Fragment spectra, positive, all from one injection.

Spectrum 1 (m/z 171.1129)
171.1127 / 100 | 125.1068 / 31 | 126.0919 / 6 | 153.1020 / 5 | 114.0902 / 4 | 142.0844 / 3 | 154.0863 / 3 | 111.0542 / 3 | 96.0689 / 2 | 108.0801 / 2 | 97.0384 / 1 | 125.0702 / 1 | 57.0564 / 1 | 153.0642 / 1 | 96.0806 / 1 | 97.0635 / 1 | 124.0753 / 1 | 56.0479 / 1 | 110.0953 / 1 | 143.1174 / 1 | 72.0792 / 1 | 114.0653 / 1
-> Ion formula C8H15N2O2+; adduct and structure open. tR 529 s.
Peaks: 108.0801 C7H10N+; 111.0542 C5H7N2O+; 114.0902 C6H12NO+; 125.1068 C7H13N2+; 126.0919 C7H12NO+; 153.1020 C8H13N2O+; 154.0863 C8H12NO2+; 171.1127 C8H15N2O2+ (precursor)
Ranked candidates for C8H14N2O2 [M+H]+: O=C(O)C1CC2CCCNC2N1, p=0.08; O=C(O)C1CN2CCCC2CN1, p=0.03; not listed, p=0.89

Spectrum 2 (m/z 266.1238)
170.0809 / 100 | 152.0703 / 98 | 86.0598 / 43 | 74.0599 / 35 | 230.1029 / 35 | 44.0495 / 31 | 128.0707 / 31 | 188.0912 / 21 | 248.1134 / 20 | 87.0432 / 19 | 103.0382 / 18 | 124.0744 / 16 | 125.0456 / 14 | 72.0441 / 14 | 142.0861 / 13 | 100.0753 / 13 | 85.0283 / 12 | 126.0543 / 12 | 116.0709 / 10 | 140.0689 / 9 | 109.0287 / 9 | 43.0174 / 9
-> Ion C10H20NO7+, likely [M+H]+ of C10H19NO7; structure open. tR 528 s.
Peaks: 43.0174 C2H3O+; 44.0495 C2H6N+; 72.0441 C3H6NO+; 74.0599 C3H8NO+; 85.0283 C4H5O2+; 86.0598 C4H8NO+; 87.0432 C4H7O2+; 100.0753 C5H10NO+; 103.0382 C4H7O3+; 109.0287 C6H5O2+; 116.0709 C5H10NO2+; 124.0744 C7H10NO+; 126.0543 C6H8NO2+; 128.0707 C6H10NO2+; 142.0861 C7H12NO2+; 152.0703 C8H10NO2+; 170.0809 C8H12NO3+; 188.0912 C8H14NO4+

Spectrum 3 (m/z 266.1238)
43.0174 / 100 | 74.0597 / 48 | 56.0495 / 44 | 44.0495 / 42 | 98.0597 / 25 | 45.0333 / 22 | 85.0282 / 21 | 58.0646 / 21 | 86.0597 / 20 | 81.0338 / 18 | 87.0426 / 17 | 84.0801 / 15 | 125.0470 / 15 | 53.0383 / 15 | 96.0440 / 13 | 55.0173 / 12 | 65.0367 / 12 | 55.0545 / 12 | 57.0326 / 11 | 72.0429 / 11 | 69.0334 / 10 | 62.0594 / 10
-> Ion C10H20NO7+, likely [M+H]+ of C10H19NO7; structure open. tR 525 s.
Peaks: 43.0174 C2H3O+; 44.0495 C2H6N+; 45.0333 C2H5O+; 53.0383 C4H5+; 55.0173 C3H3O+; 55.0545 C4H7+; 56.0495 C3H6N+; 57.0326 C3H5O+; 58.0646 C3H8N+; 62.0594 C2H8NO+; 69.0334 C4H5O+; 74.0597 C3H8NO+; 81.0338 C5H5O+; 84.0801 C5H10N+; 85.0282 C4H5O2+; 86.0597 C4H8NO+; 96.0440 C5H6NO+; 98.0597 C5H8NO+; 125.0470 C6H7NO2+•
Ranked candidates for C10H19NO7 [M+H]+: CC(=O)N(CCO)C1C(O)OC(CO)C(O)C1O (in silico), p=0.15; CC(=O)OC1C(O)COC(O)(CNCCO)C1O (in silico), p=0.03; not listed, p=0.82

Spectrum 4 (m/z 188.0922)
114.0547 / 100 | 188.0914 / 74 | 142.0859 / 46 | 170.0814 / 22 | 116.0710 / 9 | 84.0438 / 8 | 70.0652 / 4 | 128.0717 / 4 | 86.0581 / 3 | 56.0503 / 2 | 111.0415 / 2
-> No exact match. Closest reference: 1-Methylpiperidine-2-carboxylic acid, CN1CCCCC1C(=O)O ([M+H]+ 144.1019), shifted by +43.9898 (+CO2). Ion C8H14NO4+, neutral C8H13NO4. The scaffold is a hypothesis. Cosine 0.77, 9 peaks. Possibly an in-source product of scan 2. tR 531 s.
Peaks: 56.0503 C3H6N+; 70.0652 C4H8N+; 114.0547 C5H8NO2+; 142.0859 C7H12NO2+; 188.0914 C8H14NO4+ (precursor)

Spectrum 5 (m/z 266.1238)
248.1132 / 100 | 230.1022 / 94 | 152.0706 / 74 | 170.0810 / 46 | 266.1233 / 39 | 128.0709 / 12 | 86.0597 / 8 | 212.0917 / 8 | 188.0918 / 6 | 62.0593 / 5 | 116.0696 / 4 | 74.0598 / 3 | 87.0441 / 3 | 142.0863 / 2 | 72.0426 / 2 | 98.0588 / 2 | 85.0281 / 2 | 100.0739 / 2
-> Ion C10H20NO7+, likely [M+H]+ of C10H19NO7; structure open. tR 527 s.
Peaks: 62.0593 C2H8NO+; 86.0597 C4H8NO+; 116.0696 C5H10NO2+; 128.0709 C6H10NO2+; 152.0706 C8H10NO2+; 170.0810 C8H12NO3+; 188.0918 C8H14NO4+; 212.0917 C10H14NO4+; 230.1022 C10H16NO5+; 248.1132 C10H18NO6+; 266.1233 C10H20NO7+ (precursor)

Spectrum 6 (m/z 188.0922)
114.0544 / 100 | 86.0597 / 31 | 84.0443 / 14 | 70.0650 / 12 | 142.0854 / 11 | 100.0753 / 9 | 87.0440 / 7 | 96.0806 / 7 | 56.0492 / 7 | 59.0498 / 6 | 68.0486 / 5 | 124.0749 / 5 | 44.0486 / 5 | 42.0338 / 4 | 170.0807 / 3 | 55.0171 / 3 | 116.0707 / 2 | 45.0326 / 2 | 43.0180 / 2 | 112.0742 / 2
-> Ion formula C8H14NO4+; adduct and structure open. Possibly an in-source product of scan 2. tR 531 s.
Peaks: 42.0338 C2H4N+; 44.0486 C2H6N+; 56.0492 C3H6N+; 59.0498 C3H7O+; 68.0486 C4H6N+; 70.0650 C4H8N+; 84.0443 C4H6NO+; 86.0597 C4H8NO+; 87.0440 C4H7O2+; 96.0806 C6H10N+; 100.0753 C5H10NO+; 114.0544 C5H8NO2+; 124.0749 C7H10NO+; 142.0854 C7H12NO2+

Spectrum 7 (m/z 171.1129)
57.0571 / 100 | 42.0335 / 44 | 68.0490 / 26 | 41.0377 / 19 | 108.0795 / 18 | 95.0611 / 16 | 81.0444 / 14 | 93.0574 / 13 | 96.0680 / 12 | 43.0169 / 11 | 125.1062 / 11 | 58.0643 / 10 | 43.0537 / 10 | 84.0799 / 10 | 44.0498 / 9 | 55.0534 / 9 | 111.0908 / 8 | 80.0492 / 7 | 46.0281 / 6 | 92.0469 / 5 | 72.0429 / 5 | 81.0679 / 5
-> Ion C8H15N2O2+, likely [M+H]+ of C8H14N2O2; structure open. tR 530 s.
Peaks: 41.0377 C3H5+; 42.0335 C2H4N+; 43.0169 C2H3O+; 43.0537 C3H7+; 44.0498 C2H6N+; 46.0281 CH4NO+; 55.0534 C4H7+; 58.0643 C3H8N+; 68.0490 C4H6N+; 80.0492 C5H6N+; 81.0444 C4H5N2+; 84.0799 C5H10N+; 93.0574 C6H7N+•; 111.0908 C6H11N2+; 125.1062 C7H13N2+

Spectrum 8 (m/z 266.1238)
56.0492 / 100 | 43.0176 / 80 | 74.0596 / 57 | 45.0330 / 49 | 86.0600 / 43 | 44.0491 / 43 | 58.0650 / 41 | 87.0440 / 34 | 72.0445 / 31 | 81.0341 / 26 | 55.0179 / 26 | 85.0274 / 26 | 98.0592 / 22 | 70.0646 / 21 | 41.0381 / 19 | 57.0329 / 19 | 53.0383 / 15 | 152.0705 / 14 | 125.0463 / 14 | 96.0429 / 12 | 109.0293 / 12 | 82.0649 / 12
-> Ion C10H20NO7+, likely [M+H]+ of C10H19NO7; structure open. tR 528 s.
Peaks: 41.0381 C3H5+; 43.0176 C2H3O+; 44.0491 C2H6N+; 45.0330 C2H5O+; 53.0383 C4H5+; 55.0179 C3H3O+; 56.0492 C3H6N+; 57.0329 C3H5O+; 58.0650 C3H8N+; 70.0646 C4H8N+; 72.0445 C3H6NO+; 74.0596 C3H8NO+; 81.0341 C5H5O+; 82.0649 C5H8N+; 85.0274 C4H5O2+; 86.0600 C4H8NO+; 87.0440 C4H7O2+; 98.0592 C5H8NO+; 125.0463 C6H7NO2+•; 152.0705 C8H10NO2+
Ranked candidates for C10H19NO7 [M+H]+: CC(=O)N(CCO)C1C(O)OC(CO)C(O)C1O (in silico), p=0.15; CC(=O)OC1C(O)COC(O)(CNCCO)C1O (in silico), p=0.03; not listed, p=0.82

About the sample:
Species: Mus musculus
Instrument: Agilent 6545 series quadrupole
Run details: material: feces; mouse group: A; time: day 9; strain: C57BL/6
Title: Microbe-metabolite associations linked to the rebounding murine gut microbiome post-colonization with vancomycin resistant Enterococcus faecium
